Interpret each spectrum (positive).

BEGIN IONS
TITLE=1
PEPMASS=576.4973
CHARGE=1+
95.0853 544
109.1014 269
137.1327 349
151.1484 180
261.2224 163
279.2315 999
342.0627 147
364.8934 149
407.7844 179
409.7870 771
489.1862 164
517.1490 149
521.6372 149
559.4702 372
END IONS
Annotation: Composition C36H66NO4+; not identified further. Confidence 0.93. tR 11.4 min.
Fragment ions: 95.0853 = C7H11+; 109.1014 = C8H13+; 137.1327 = C10H17+; 151.1484 = C11H19+; 279.2315 = C18H31O2+; 559.4702 = C36H63O4+

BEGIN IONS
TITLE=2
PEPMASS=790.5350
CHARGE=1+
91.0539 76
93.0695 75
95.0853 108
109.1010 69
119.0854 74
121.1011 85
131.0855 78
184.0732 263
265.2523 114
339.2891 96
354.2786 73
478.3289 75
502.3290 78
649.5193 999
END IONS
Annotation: Composition C45H77NO8P+; not identified further. Class: Glycerophospholipids. Confidence 1.00. tR 18.8 min.
Fragment ions: 91.0539 = C7H7+; 93.0695 = C7H9+; 95.0853 = C7H11+; 109.1010 = C8H13+; 119.0854 = C9H11+; 121.1011 = C9H13+; 131.0855 = C10H11+; 184.0732 = C5H15NO4P+; 265.2523 = C18H33O+; 339.2891 = C21H39O3+; 354.2786 = C24H36NO+; 478.3289 = C24H49NO6P+; 502.3290 = C26H49NO6P+; 649.5193 = C43H69O4+

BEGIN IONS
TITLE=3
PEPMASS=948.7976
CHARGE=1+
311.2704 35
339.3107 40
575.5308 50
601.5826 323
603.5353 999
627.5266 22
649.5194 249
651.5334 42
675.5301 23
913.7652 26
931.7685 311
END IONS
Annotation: triacylglycerol; TG 58:8; C61H102O6; [M+NH4]+. tR 27.3 min.
Fragment ions: 603.5353 = C39H71O4+; 649.5194 = C43H69O4+; 651.5334 = C43H71O4+

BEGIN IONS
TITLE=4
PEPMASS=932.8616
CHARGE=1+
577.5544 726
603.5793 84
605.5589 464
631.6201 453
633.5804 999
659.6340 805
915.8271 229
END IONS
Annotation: Ion formula probably C59H114NO6+. tR 29.1 min.
Fragment ions: 577.5544 = C38H73O3+; 633.5804 = C41H77O4+; 659.6340 = C44H83O3+

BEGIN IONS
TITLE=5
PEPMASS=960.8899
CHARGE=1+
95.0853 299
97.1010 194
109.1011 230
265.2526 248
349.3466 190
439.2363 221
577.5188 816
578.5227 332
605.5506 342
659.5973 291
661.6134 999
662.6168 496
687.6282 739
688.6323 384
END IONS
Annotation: Composition C61H118NO6+; not identified further. Class: Glycerolipids. Confidence 1.00. tR 29.7 min.
Fragment ions: 95.0853 = C7H11+; 97.1010 = C7H13+; 109.1011 = C8H13+; 265.2526 = C18H33O+; 349.3466 = C24H45O+; 577.5188 = C37H69O4+; 605.5506 = C39H73O4+; 659.5973 = C43H79O4+; 661.6134 = C43H81O4+; 687.6282 = C45H83O4+

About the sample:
Species: Homo sapiens
Mass spectrometer: LTQ Velos ETD
Study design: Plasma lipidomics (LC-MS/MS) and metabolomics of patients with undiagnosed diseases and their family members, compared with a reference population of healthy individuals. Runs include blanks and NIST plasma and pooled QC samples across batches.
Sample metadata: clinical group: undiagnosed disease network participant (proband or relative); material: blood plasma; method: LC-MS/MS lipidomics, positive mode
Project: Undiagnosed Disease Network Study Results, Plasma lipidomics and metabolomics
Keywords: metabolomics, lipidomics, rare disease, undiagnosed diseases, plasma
